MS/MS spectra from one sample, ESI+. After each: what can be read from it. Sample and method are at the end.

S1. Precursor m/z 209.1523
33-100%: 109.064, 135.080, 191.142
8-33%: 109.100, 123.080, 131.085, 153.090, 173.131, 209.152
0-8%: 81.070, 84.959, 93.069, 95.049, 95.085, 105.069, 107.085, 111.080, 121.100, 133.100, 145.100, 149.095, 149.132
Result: Peaks explained: 191.142 C13H19O+, 173.131 C13H17+, 135.080 C9H11O+, 123.080 C8H11O+, 109.100 C8H13+, 109.064 C7H9O+. C13H21O2+; most likely C13H20O2 as [M+H]+. No structure assigned. Observed at 370 s.

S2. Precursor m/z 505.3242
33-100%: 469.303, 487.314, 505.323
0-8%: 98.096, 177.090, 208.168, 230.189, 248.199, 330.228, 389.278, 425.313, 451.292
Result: Assigned ions: 487.314 C28H43N2O5+, 469.303 C28H41N2O4+, 389.278 C23H37N2O3+. Ion formula C28H45N2O6+; adduct and structure open. Observed at 374 s.

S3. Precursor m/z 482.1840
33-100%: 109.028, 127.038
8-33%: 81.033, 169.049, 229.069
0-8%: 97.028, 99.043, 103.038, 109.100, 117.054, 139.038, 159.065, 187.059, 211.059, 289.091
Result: Main product ions: 229.069 C10H13O6+, 169.049 C8H9O4+, 127.038 C6H7O3+, 109.028 C6H5O2+. Ion formula C19H32NO13+; adduct and structure open. Observed at 372 s.

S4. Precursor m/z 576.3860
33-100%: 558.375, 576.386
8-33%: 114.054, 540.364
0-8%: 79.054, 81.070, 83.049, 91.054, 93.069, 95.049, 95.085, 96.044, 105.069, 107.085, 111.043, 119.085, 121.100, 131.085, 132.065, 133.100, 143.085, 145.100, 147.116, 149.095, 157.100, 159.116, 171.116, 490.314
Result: Ion formula C33H54NO7+; adduct and structure open. Observed at 360 s.

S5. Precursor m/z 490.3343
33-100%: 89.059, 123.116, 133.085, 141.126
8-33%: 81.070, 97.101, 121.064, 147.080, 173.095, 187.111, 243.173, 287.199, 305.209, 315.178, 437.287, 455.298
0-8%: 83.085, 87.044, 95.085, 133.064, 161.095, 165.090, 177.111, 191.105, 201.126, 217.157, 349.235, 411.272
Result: Fragments: 133.085 C6H13O3+, 123.116 C9H15+, 89.059 C4H9O2+. C25H48NO8+; most likely C25H44O8 as [M+NH4]+. No structure assigned. Observed at 379 s.

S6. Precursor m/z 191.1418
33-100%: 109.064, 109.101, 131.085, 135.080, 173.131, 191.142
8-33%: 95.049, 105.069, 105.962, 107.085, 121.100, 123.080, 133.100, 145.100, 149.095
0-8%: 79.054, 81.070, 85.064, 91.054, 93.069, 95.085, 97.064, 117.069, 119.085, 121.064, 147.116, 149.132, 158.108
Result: Main product ions: 135.080 C9H11O+, 109.064 C7H9O+. Ion formula C13H19O+; adduct and structure open. May be an in-source fragment of S1. Observed at 369 s.

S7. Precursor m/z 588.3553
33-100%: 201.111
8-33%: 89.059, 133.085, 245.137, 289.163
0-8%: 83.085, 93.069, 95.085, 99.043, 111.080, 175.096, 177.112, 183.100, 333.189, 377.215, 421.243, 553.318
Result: Peaks explained: 289.163 C14H25O6+, 245.137 C12H21O5+, 201.111 C10H17O4+, 133.085 C6H13O3+, 89.059 C4H9O2+, 83.085 C6H11+. C26H54NO13+; most likely C26H50O13 as [M+NH4]+. No structure assigned. Class: Fatty Acyls. Observed at 361 s.
Ranked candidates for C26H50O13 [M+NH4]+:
  O=C(CCCCCCC(=O)OCCOCCOCCOCCOCCO)OCCOCCOCCOCCO (in silico), p=0.19
  something else, p=0.81

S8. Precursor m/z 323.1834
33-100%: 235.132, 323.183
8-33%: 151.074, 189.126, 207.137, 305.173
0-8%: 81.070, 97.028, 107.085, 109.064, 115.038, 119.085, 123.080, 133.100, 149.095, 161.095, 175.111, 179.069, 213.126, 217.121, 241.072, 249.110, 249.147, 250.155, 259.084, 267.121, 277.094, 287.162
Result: Main product ions: 305.173 C18H25O4+, 235.132 C14H19O3+, 151.074 C9H11O2+. Ion formula C18H27O5+; adduct and structure open. Observed at 363 s.

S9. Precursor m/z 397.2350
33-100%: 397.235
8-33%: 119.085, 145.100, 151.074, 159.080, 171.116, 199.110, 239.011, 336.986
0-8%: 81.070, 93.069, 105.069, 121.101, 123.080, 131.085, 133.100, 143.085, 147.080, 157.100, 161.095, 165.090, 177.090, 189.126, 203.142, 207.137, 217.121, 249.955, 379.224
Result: Assigned ions: 199.110 C14H15O+, 171.116 C13H15+, 151.074 C9H11O2+, 145.100 C11H13+. Ion formula C25H33O4+; adduct and structure open. Class: Prenol lipids. Observed at 369 s.

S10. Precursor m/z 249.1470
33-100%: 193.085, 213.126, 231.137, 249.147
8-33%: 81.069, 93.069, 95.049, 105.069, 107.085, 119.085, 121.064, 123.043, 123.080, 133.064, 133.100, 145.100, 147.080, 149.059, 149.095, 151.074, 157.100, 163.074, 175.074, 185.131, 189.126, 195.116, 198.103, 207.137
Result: Fragments: 231.137 C15H19O2+, 213.126 C15H17O+, 193.085 C11H13O3+, 95.049 C6H7O+. C15H21O3+; most likely C15H20O3 as [M+H]+. No structure assigned. Observed at 380 s.

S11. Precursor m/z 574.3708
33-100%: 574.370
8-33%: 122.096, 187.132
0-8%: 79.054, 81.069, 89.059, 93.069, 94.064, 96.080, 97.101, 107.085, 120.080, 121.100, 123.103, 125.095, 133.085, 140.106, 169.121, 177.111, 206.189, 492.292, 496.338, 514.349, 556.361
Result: Best ion formula, uncertain: C33H52NO7+. Another ion of the same compound would help confirm this. Observed at 363 s.

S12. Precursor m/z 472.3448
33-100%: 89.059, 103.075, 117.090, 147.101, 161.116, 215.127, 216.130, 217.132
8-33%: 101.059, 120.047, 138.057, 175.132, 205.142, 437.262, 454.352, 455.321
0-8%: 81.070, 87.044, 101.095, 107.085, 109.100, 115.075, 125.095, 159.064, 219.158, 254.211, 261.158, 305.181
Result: Fragment formulas: 215.127 C11H19O4+, 103.075 C5H11O2+, 89.059 C4H9O2+. C22H50NO9+; most likely C22H46O9 as [M+NH4]+. No structure assigned. Class: Organooxygen compounds. Observed at 375 s.

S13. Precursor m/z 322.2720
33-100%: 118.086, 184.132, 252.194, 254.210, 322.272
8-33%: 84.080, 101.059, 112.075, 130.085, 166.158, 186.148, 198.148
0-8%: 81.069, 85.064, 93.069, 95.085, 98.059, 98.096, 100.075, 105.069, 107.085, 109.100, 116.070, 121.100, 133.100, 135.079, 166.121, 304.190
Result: Fragment formulas: 254.210 C15H28NO2+, 252.194 C15H26NO2+, 184.132 C10H18NO2+, 118.086 C5H12NO2+. C20H36NO2+; most likely C20H35NO2 as [M+H]+. No structure assigned. Observed at 359 s.

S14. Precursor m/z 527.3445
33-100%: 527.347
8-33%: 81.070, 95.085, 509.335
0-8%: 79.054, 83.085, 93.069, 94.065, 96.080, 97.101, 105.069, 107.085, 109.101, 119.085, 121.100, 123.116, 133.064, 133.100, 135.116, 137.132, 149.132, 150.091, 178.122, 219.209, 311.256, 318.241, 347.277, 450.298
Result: Fragment formulas: 509.335 C31H45N2O4+, 95.085 C7H11+, 81.070 C6H9+. Best ion formula, uncertain: C31H47N2O5+. Observed at 370 s.

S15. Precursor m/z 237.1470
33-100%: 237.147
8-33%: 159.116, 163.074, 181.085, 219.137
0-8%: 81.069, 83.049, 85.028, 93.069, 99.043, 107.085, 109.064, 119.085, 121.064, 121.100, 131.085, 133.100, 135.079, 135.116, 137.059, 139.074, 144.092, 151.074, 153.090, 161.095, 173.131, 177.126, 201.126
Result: Assigned ions: 219.137 C14H19O2+, 181.085 C10H13O3+, 177.126 C12H17O+, 163.074 C10H11O2+, 159.116 C12H15+, 137.059 C8H9O2+. Ion formula C14H21O3+; adduct and structure open. Observed at 378 s.

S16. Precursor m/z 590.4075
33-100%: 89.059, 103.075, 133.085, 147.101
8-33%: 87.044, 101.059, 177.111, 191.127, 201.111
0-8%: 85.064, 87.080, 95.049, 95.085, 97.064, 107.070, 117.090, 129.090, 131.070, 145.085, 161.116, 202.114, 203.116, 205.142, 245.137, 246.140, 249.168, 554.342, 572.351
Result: Peaks explained: 133.085 C6H13O3+, 103.075 C5H11O2+, 89.059 C4H9O2+. C27H60NO12+; most likely C27H56O12 as [M+NH4]+. No structure assigned. Class: Organooxygen compounds. Observed at 360 s.

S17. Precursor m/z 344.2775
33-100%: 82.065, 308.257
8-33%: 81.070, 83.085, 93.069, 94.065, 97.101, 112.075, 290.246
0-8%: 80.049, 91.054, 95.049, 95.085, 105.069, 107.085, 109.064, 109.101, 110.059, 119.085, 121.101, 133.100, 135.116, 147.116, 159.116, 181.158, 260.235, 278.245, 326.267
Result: Peaks explained: 308.257 C19H34NO2+, 82.065 C5H8N+. Ion formula C19H38NO4+; adduct and structure open. Observed at 368 s.

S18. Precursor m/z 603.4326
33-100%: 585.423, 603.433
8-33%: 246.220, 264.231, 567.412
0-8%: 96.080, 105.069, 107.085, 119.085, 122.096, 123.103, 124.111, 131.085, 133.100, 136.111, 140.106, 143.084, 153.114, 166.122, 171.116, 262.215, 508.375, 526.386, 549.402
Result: Main product ions: 585.423 C35H57N2O5+, 567.412 C35H55N2O4+, 526.386 C33H52NO4+, 508.375 C33H50NO3+, 264.231 C17H30NO+, 246.220 C17H28N+. Ion formula C35H59N2O6+; adduct and structure open. Observed at 367 s.

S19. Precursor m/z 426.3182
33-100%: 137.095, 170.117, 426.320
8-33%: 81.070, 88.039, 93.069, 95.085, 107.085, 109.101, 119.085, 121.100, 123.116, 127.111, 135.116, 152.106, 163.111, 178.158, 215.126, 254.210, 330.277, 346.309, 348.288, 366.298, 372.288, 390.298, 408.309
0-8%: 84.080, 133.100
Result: Assigned ions: 408.309 C24H42NO4+, 254.210 C15H28NO2+, 170.117 C9H16NO2+, 137.095 C9H13O+, 109.101 C8H13+, 88.039 C3H6NO2+. Ion formula C24H44NO5+; adduct and structure open. Observed at 375 s.

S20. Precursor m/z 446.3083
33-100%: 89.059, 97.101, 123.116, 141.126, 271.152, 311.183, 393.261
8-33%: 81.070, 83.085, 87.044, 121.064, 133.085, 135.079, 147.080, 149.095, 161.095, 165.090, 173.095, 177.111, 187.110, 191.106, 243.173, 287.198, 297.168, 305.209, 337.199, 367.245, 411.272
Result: Fragment formulas: 141.126 C9H17O+, 123.116 C9H15+, 89.059 C4H9O2+. C23H44NO7+; most likely C23H40O7 as [M+NH4]+. No structure assigned. Observed at 359 s.

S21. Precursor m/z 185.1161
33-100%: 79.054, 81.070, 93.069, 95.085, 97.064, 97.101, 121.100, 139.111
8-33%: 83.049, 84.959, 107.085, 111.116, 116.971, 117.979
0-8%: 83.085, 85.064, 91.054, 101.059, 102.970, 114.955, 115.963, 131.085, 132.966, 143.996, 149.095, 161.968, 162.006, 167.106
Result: Main product ions: 139.111 C9H15O+, 121.100 C9H13+, 97.101 C7H13+, 95.085 C7H11+, 93.069 C7H9+, 81.070 C6H9+. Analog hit: Allyl hexanoate | C=CCOC(=O)CCCCC | [M+H]+ | delta +27.9949 | +CO. So [M+H]+ of C10H16O3. The link is tentative. Observed at 362 s.

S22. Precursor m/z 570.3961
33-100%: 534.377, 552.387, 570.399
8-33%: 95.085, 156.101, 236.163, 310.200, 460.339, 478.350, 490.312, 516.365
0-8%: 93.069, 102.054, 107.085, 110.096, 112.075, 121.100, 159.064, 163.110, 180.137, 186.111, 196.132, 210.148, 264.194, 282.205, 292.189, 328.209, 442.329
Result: Fragment formulas: 552.387 C31H54NO7+, 534.377 C31H52NO6+. C31H56NO8+; most likely C31H55NO8 as [M+H]+. No structure assigned. Observed at 376 s.

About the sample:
Source given for the study: environmental samples
Mass spectrometer: Q Exactive
Preparation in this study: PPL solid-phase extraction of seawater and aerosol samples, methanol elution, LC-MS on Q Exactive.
Time: bloom 3
Extract: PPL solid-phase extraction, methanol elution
Title: IIN - MART2018 Sea Spray Aerosol
Keywords: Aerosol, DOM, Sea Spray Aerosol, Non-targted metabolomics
